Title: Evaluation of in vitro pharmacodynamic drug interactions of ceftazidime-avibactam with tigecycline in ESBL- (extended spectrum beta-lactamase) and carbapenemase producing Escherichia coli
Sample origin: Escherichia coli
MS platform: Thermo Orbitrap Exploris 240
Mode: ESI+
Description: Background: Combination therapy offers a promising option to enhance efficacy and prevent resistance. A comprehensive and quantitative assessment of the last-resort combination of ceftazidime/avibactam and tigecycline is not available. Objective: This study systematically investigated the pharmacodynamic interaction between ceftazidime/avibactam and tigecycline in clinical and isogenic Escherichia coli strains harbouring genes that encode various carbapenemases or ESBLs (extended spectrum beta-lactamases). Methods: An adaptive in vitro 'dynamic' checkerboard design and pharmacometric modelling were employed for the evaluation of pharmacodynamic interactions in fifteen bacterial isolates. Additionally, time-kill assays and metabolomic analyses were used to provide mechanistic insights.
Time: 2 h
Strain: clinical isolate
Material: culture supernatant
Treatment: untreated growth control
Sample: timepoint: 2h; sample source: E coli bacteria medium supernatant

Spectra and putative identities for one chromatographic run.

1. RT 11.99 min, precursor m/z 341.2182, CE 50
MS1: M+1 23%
70.0650 / 999 <C4H8N+ pyrrolinium (proline/pyrrolidine immonium)>
244.1655 / 266 <C11H22N3O3+ (piece *N1CCCC1C(=O)NC(CCCCN)C(=O)O)>
84.0807 / 179 <C5H10N+>
147.1131 / 127 <C6H15N2O2+ (piece *NC(CCCCN)C(=O)O)>
129.1025 / 97 <C6H13N2O+>
130.0866 / 71 <C6H12NO2+ (piece *C(CCCCN)C(=O)O)>
341.2198 / 54 <C16H29N4O4+ precursor>
98.0603 / 53 <C5H8NO+ (piece *C(=O)C1CCCN1)>
226.1555 / 49 <C11H20N3O2+>
101.1072 / 27 <C5H13N2+>
126.0561 / 24
213.1232 / 20 <C10H17N2O3+>
195.0843 / 15
295.9584 / 15
ID: [M+H]+, C16H28N4O4, NCCCCC(NC(=O)C1CCCN1C(=O)C1CCCN1)C(=O)O, prolylprolyllysine [level 2]

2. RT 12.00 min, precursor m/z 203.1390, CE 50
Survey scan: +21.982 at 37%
86.0965 / 999 <C5H12N+>
84.0810 / 235 <C5H10N+>
112.0761 / 223 <C6H10NO+>
103.9036 / 193
ID: Composition C9H19N2O3+; not identified further.
Chance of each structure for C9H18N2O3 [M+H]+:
Leu-ala, CC(C)CC(N)C(=O)NC(C)C(=O)O: 0.13
Ala-Leu, CC(C)CC(NC(=O)C(C)N)C(=O)O: 0.04
Ala-Ile, CCC(C)C(NC(=O)C(C)N)C(=O)O: 0.04
none of these: 0.79

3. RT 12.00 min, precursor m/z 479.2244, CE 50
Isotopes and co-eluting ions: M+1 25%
70.0651 / 999 <C4H8N+>
110.0712 / 905 <C5H8N3+>
213.1230 / 400 <C10H17N2O3+>
116.0709 / 201 <C5H10NO2+>
194.0928 / 137 <C9H12N3O2+>
176.0813 / 128 <C9H10N3O+>
267.1094 / 111 <C11H15N4O4+>
239.1141 / 101 <C10H15N4O3+>
95.0602 / 73 <C5H7N2+>
74.0322 / 72
92.9229 / 70
294.2624 / 67
397.3756 / 61
ID: Ion C21H31N6O7+, likely [M+H]+ of C21H30N6O7; structure open. Class: Polypeptides.

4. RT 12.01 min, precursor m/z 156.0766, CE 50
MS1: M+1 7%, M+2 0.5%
110.0712 / 999 <C5H8N3+ histidine immonium>
83.0604 / 125 <C4H7N2+ (piece *Cc1cnc[nH]1)>
156.0768 / 85 <C6H10N3O2+ precursor>
95.0603 / 77 <C5H7N2+>
93.0447 / 77 <C5H5N2+>
82.0525 / 36
56.0495 / 13 <C3H6N+>
ID: Putatively histidine (C6H9N3O2, [M+H]+): NC(Cc1cnc[nH]1)C(=O)O

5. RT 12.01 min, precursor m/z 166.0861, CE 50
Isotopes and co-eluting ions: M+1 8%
120.0807 / 999 <C8H10N+>
103.0541 / 139 <C8H7+>
93.0697 / 29 <C7H9+>
107.0493 / 27 <C7H7O+>
79.0541 / 22 <C6H7+>
131.0490 / 19 <C9H7O+>
110.0709 / 17
91.0543 / 14 <C7H7+>
ID: [M+H]+ of Phenylalanine (C9H11NO2); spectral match. NC(Cc1ccccc1)C(=O)O

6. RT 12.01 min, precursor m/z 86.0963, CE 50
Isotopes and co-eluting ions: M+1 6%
86.0963 / 999 <C5H12N+ precursor>
44.0494 / 622 <C2H6N+>
69.0698 / 184 <C5H9+>
41.0385 / 179 <C3H5+>
43.0542 / 159 <C3H7+>
57.0572 / 46
42.0337 / 38 <C2H4N+>
58.0651 / 20
69.0332 / 16
56.0169 / 10
65.9678 / 9
ID: Composition C5H12N+; not identified further. May be an in-source fragment.

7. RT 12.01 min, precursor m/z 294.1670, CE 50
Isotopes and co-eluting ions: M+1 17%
235.1192 / 999 <C11H15N4O2+>
110.0712 / 615 <C5H8N3+>
277.1411 / 347 <C12H17N6O2+>
294.1673 / 333 <C12H20N7O2+ precursor>
84.0809 / 306 <C5H10N+>
207.1256 / 226
83.0604 / 192 <C4H7N2+>
70.0650 / 161 <C4H8N+>
249.1458 / 152 <C11H17N6O+>
81.0447 / 137 <C4H5N2+>
155.0818 / 134 <C7H11N2O2+>
82.0524 / 123
234.1357 / 118 <C11H16N5O+>
140.0819 / 113 <C6H10N3O+>
ID: Ion C12H20N7O2+, likely [M+H]+ of C12H19N7O2; structure open.

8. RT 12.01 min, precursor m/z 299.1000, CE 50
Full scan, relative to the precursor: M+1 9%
86.0963 / 999 <C5H12N+>
69.0697 / 110 <C5H9+>
116.0341 / 91 <C4H6NO3+>
70.0288 / 48 <C3H4NO+>
88.0394 / 37
201.1237 / 35
186.0173 / 16
50.9930 / 10
ID: Ion C9H20N2O7P+, likely [M+H]+ of C9H19N2O7P; structure open.
Chance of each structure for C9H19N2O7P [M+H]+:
CCC(C)C(N)C(=O)NC(COP(=O)(O)O)C(=O)O (in silico): 0.19
CC(C)CC(N)C(=O)NC(COP(=O)(O)O)C(=O)O (in silico): 0.04
none of these: 0.77

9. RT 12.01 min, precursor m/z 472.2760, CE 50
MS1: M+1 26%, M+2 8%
70.0650 / 999 <C4H8N+>
245.1132 / 461 <C10H17N2O5+>
84.0807 / 362 <C5H10N+>
129.1022 / 274 <C6H13N2O+>
72.0806 / 40
189.0924 / 18
245.0810 / 17
70.9713 / 16
245.1456 / 16
245.0861 / 10
ID: Composition C21H38N5O7+; not identified further.

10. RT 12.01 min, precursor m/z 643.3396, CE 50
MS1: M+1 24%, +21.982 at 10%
70.0650 / 999 <C4H8N+>
84.0808 / 697 <C5H10N+>
129.1021 / 446 <C6H13N2O+>
127.0867 / 198 <C6H11N2O+>
169.1339 / 149 <C9H17N2O+>
155.0821 / 134 <C7H11N2O2+>
643.3447 / 119 <C27H47N8O10+ precursor>
186.1237 / 97 <C8H16N3O2+>
272.1613 / 83
266.1125 / 81 <C12H16N3O4+>
329.1817 / 74 <C14H25N4O5+>
337.1866 / 66 <C16H25N4O4+>
197.1282 / 60 <C10H17N2O2+>
72.0809 / 58 <C4H10N+>
ID: Ion C27H47N8O10+, likely [M+H]+ of C27H46N8O10; structure open.

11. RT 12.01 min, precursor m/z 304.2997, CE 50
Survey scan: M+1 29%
91.0542 / 999 <C7H7+>
58.0651 / 379 <C3H8N+>
304.3001 / 313 <C21H38N+ precursor>
212.2365 / 229 <C14H30N+>
84.0807 / 82 <C5H10N+>
ID: Benzododecinium, CCCCCCCCCCCC[N+](C)(C)Cc1ccccc1 or a close isomer (C21H38N, [M]+).
Chance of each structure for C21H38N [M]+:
Benzododecinium, CCCCCCCCCCCC[N+](C)(C)Cc1ccccc1: 0.97
none of these: 0.03

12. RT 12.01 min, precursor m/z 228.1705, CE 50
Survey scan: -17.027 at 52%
84.0807 / 999 <C5H10N+>
129.1021 / 554 <C6H13N2O+>
72.0806 / 251 <C4H10N+>
211.1449 / 149 <C11H19N2O2+>
127.0868 / 119 <C6H11N2O+>
228.1710 / 85 <C11H22N3O2+ precursor>
183.1490 / 83 <C10H19N2O+>
70.0652 / 83 <C4H8N+>
55.0543 / 70 <C4H7+>
99.0918 / 63 <C5H11N2+>
112.0762 / 60 <C6H10NO+>
82.0651 / 60 <C5H8N+>
67.0543 / 44 <C5H7+>
ID: Composition C11H22N3O2+; not identified further. Class: Carboxylic acids and derivatives.

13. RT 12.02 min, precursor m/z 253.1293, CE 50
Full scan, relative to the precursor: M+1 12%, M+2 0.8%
70.0650 / 999 <C4H8N+>
110.0712 / 857 <C5H8N3+>
156.0767 / 649 <C6H10N3O2+>
235.1188 / 139 <C11H15N4O2+>
95.0603 / 51 <C5H7N2+>
83.0603 / 35
166.0609 / 27
162.1030 / 27
207.1239 / 25
253.1298 / 23 <C11H17N4O3+ precursor>
93.0447 / 20
82.0525 / 16
116.0706 / 11
138.0676 / 11
ID: Composition C11H17N4O3+; not identified further.

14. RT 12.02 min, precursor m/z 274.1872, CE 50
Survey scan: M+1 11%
70.0651 / 999 <C4H8N+>
175.1190 / 178 <C6H15N4O2+>
274.1877 / 156 <C11H24N5O3+ precursor>
60.0556 / 153
112.0869 / 82 <C5H10N3+>
257.1608 / 81 <C11H21N4O3+>
215.1389 / 52 <C10H19N2O3+>
72.0807 / 51 <C4H10N+>
98.0599 / 35
214.1548 / 29
116.0708 / 26
158.0927 / 21
211.1558 / 20
152.1073 / 18
ID: Composition C11H24N5O3+; not identified further.

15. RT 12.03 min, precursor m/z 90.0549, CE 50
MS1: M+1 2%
44.0494 / 999 <C2H6N+>
90.0552 / 41 <C3H8NO2+ precursor>
44.9123 / 12
ID: Composition C3H8NO2+; not identified further.

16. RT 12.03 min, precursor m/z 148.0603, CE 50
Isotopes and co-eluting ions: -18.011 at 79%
84.0444 / 999 <C4H6NO+>
85.0841 / 150
102.0550 / 143 <C4H8NO2+>
130.0499 / 98 <C5H8NO3+>
56.0494 / 85 <C3H6N+>
141.1512 / 49
40.9235 / 46
ID: Composition C5H10NO4+; not identified further. May be an in-source fragment.

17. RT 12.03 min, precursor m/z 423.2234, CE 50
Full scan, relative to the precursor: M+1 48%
84.0807 / 999 <C5H10N+>
129.1022 / 700 <C6H13N2O+>
84.0444 / 86 <C4H6NO+>
120.0807 / 62 <C8H10N+>
240.1337 / 48 <C11H18N3O3+>
71.0694 / 43
325.9395 / 41
276.3470 / 37
ID: Ion C20H31N4O6+, likely [M+H]+ of C20H30N4O6; structure open.
Chance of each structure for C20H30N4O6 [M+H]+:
Glu-Lys-Phe, NCCCCC(NC(=O)C(N)CCC(=O)O)C(=O)NC(Cc1ccccc1)C(=O)O: 0.45
Lys-Glu-Phe, NCCCCC(N)C(=O)NC(CCC(=O)O)C(=O)NC(Cc1ccccc1)C(=O)O: 0.04
none of these: 0.51

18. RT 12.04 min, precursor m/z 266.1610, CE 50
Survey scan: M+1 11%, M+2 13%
110.0712 / 999 <C5H8N3+>
84.0807 / 345 <C5H10N+>
249.1346 / 305 <C12H17N4O2+>
129.1023 / 123 <C6H13N2O+>
82.0525 / 112
83.0603 / 94 <C4H7N2+>
266.1611 / 89 <C12H20N5O2+ precursor>
176.1183 / 70 <C10H14N3+>
221.1399 / 64
81.0446 / 46 <C4H5N2+>
231.1237 / 43 <C12H15N4O+>
93.0447 / 40
95.0602 / 34
248.1503 / 29
ID: Composition C12H20N5O2+; not identified further.

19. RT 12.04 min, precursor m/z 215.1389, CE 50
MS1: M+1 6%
70.0651 / 999 <C4H8N+ pyrrolinium (proline/pyrrolidine immonium)>
72.0807 / 35 <C4H10N+ valine immonium>
215.1391 / 23 <C10H19N2O3+ precursor>
116.0708 / 16 <C5H10NO2+ (piece *NC(C(=O)O)C(C)C)>
84.0811 / 12 <C5H10N+>
169.1337 / 11 <C9H17N2O+>
ID: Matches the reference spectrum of H-Pro-Val-OH. Formula C10H18N2O3, ion [M+H]+, structure CC(C)C(NC(=O)C1CCCN1)C(=O)O.

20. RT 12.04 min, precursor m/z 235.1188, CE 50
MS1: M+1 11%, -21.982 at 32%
110.0712 / 999 <C5H8N3+>
70.0651 / 721 <C4H8N+>
235.1187 / 698 <C11H15N4O2+ precursor>
82.0523 / 217
74.0602 / 175
162.1034 / 117
83.0605 / 103 <C4H7N2+>
56.0495 / 102 <C3H6N+>
74.0236 / 91
166.0609 / 81 <C7H8N3O2+>
207.1240 / 76 <C10H15N4O+>
84.0805 / 64
81.0449 / 61 <C4H5N2+>
120.0661 / 58
ID: C11H14N4O2, [M+H]+: Cyclo(his-pro) or an isomer (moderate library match). C(c1cnc[nH]1)C1NC(=O)C2CCCN2C1=O

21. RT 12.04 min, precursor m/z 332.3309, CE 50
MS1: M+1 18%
91.0542 / 999 <C7H7+>
332.3312 / 384 <C23H42N+ precursor>
58.0651 / 379 <C3H8N+>
240.2682 / 214 <C16H34N+>
70.0652 / 132 <C4H8N+>
84.0810 / 97 <C5H10N+>
72.0810 / 36
71.0684 / 36
60.0558 / 35
112.0873 / 26
182.8289 / 24
ID: Composition C23H42N+; not identified further.

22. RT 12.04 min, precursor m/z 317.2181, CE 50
84.0807 / 999 <C5H10N+>
72.0807 / 672 <C4H10N+>
129.1021 / 259 <C6H13N2O+>
143.1176 / 229 <C7H15N2O+>
130.0863 / 194 <C6H12NO2+>
147.1133 / 156 <C6H15N2O2+>
56.0494 / 55 <C3H6N+>
ID: Ion C14H29N4O4+, likely [M+H]+ of C14H28N4O4; structure open. Class: Polypeptides.
Chance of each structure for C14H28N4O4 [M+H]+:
alanylvalyllysine, CC(N)C(=O)NC(C(=O)NC(CCCCN)C(=O)O)C(C)C: 0.15
none of these: 0.85

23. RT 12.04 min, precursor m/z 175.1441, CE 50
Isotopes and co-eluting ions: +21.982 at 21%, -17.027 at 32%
84.0805 / 999 <C5H10N+>
70.0651 / 500 <C4H8N+>
112.0751 / 188 <C6H10NO+>
60.0556 / 173
72.0807 / 150 <C4H10N+>
130.0866 / 130 <C6H12NO2+>
116.0706 / 111 <C5H10NO2+>
54.9320 / 77
ID: Composition C8H19N2O2+; not identified further.

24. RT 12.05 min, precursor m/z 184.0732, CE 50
86.0964 / 999 <C5H12N+>
124.9997 / 728 <C2H6O4P+>
184.0731 / 668 <C5H15NO4P+ precursor>
98.9844 / 255 <H4O4P+>
60.0809 / 188 <C3H10N+>
45.0334 / 169 <C2H5O+>
71.0731 / 107
84.0801 / 76 <C5H10N+>
92.0945 / 74
89.1160 / 68
ID: Composition C5H15NO4P+; not identified further.

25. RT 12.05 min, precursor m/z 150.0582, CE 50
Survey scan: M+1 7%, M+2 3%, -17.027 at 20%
56.0494 / 999 <C3H6N+>
61.0106 / 730 <C2H5S+>
104.0529 / 323 <C4H10NS+>
133.0316 / 245 <C5H9O2S+>
102.0547 / 132 <C4H8NO2+>
87.0264 / 109 <C4H7S+>
74.0236 / 67 <C2H4NO2+>
74.0601 / 41 <C3H8NO+>
110.9530 / 25
ID: Level 2: Methionine | C5H11NO2S | [M+H]+ | CSCCC(N)C(=O)O

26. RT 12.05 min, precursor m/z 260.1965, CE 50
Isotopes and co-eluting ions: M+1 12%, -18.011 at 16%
84.0807 / 999 <C5H10N+>
86.0964 / 243 <C5H12N+>
129.1022 / 165 <C6H13N2O+>
130.0862 / 163 <C6H12NO2+>
147.1127 / 120 <C6H15N2O2+>
69.0699 / 52
56.0497 / 42 <C3H6N+>
168.0851 / 26
214.0889 / 24
101.1072 / 21 <C5H13N2+>
72.9789 / 16
67.0539 / 15 <C5H7+>
122.0799 / 15
ID: [M+H]+ of H-Lys-Leu-OH (C12H25N3O3); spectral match. CC(C)CC(NC(=O)C(N)CCCCN)C(=O)O The isomer isoleucyl-lysine (CCC(C)C(N)C(=O)NC(CCCCN)C(=O)O) fits about as well.

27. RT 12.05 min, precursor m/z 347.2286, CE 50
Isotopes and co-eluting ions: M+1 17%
84.0807 / 999 <C5H10N+>
129.1023 / 492 <C6H13N2O+>
173.1275 / 268 <C8H17N2O2+>
72.0809 / 158 <C4H10N+>
130.0857 / 157 <C6H12NO2+>
147.1127 / 107 <C6H15N2O2+>
86.0965 / 101 <C5H12N+>
56.0496 / 101 <C3H6N+>
74.0600 / 82 <C3H8NO+>
128.1070 / 64 <C7H14NO+>
101.0712 / 60 <C4H9N2O+>
101.1076 / 47 <C5H13N2+>
84.0444 / 33
199.1795 / 29
ID: Ion C15H31N4O5+, likely [M+H]+ of C15H30N4O5; structure open.
Chance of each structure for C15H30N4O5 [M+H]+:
threonylvalyllysine, CC(C)C(NC(=O)C(N)C(C)O)C(=O)NC(CCCCN)C(=O)O: 0.49
none of these: 0.51

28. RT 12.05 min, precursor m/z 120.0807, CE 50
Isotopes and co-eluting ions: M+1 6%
120.0807 / 999 <C8H10N+ precursor>
103.0541 / 457 <C8H7+>
56.0494 / 112 <C3H6N+>
74.0600 / 98
93.0698 / 94 <C7H9+>
91.0541 / 50 <C7H7+>
77.0386 / 33 <C6H5+>
102.0550 / 18
42.0337 / 15
95.0491 / 13
105.0442 / 11
79.0543 / 9
95.1016 / 8
82.9440 / 8
ID: Composition C8H10N+; not identified further. May be an in-source fragment.

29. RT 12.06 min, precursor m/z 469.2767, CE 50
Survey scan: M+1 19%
70.0650 / 999 <C4H8N+>
84.0807 / 208 <C5H10N+>
127.0868 / 187 <C6H11N2O+>
141.1022 / 130 <C7H13N2O+>
244.1663 / 121 <C11H22N3O3+>
301.1868 / 113 <C13H25N4O4+>
469.2779 / 73 <C21H37N6O6+ precursor>
147.1125 / 71 <C6H15N2O2+>
130.0867 / 68 <C6H12NO2+>
155.0821 / 64 <C7H11N2O2+>
129.1025 / 56 <C6H13N2O+>
220.7827 / 56
372.2208 / 53
169.0981 / 49
ID: Ion C21H37N6O6+, likely [M+H]+ of C21H36N6O6; structure open.
Chance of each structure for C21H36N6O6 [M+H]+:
CC(NC(=O)C1CCCN1)C(=O)NCC(=O)N1CCCC1C(=O)NC(CCCCN)C(=O)O (in silico): 0.22
none of these: 0.78

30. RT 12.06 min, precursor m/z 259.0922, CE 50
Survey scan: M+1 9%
195.0764 / 999 <C9H11N2O3+>
167.0816 / 756 <C8H11N2O2+>
259.0923 / 745 <C10H15N2O6+ precursor>
213.0873 / 633 <C9H13N2O4+>
121.0759 / 627 <C7H9N2+>
149.0708 / 621 <C8H9N2O+>
85.0283 / 340 <C4H5O2+>
83.0603 / 267 <C4H7N2+>
129.0660 / 221 <C5H9N2O2+>
241.0824 / 178 <C10H13N2O5+>
84.0446 / 154 <C4H6NO+>
107.0606 / 100 <C6H7N2+>
162.1921 / 57
181.0619 / 53
ID: Ion C10H15N2O6+, likely [M+H]+ of C10H14N2O6; structure open. Class: Carboxylic acids and derivatives.
Chance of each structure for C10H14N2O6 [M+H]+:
O=C(O)CCC1N=C(O)C(CCC(=O)O)N=C1O: 0.23
N#CCCC(NC(CCC(=O)O)C(=O)O)C(=O)O (in silico): 0.03
none of these: 0.74

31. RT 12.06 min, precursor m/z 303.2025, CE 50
84.0807 / 999 <C5H10N+>
129.1022 / 334 <C6H13N2O+>
72.0807 / 195 <C4H10N+>
183.1500 / 59 <C10H19N2O+>
130.0863 / 44 <C6H12NO2+>
147.1128 / 34
237.7484 / 27
240.8672 / 26
199.1814 / 23
77.0269 / 19
ID: Ion C13H27N4O4+, likely [M+H]+ of C13H26N4O4; structure open.
Chance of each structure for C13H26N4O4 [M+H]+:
Lys-Val-Gly, CC(C)C(NC(=O)C(N)CCCCN)C(=O)NCC(=O)O: 0.10
glycylvalyllysine, CC(C)C(NC(=O)CN)C(=O)NC(CCCCN)C(=O)O: 0.09
none of these: 0.81

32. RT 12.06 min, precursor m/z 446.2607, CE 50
84.0806 / 999 <C5H10N+>
129.1020 / 562 <C6H13N2O+>
86.0605 / 120 <C4H8NO+>
86.0965 / 113 <C5H12N+>
72.0807 / 79 <C4H10N+>
197.1675 / 56
165.9557 / 53
219.8224 / 51
98.8881 / 47
ID: Ion C19H36N5O7+, likely [M+H]+ of C19H35N5O7; structure open.

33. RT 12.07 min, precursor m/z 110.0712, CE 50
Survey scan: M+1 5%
110.0712 / 999 <C5H8N3+ precursor>
83.0603 / 668 <C4H7N2+>
93.0446 / 390 <C5H5N2+>
56.0494 / 160 <C3H6N+>
81.0445 / 51 <C4H5N2+>
82.0525 / 42
66.0335 / 12
69.0444 / 9
63.0481 / 9
42.9489 / 8
ID: Composition C5H8N3+; not identified further. May be an in-source fragment.
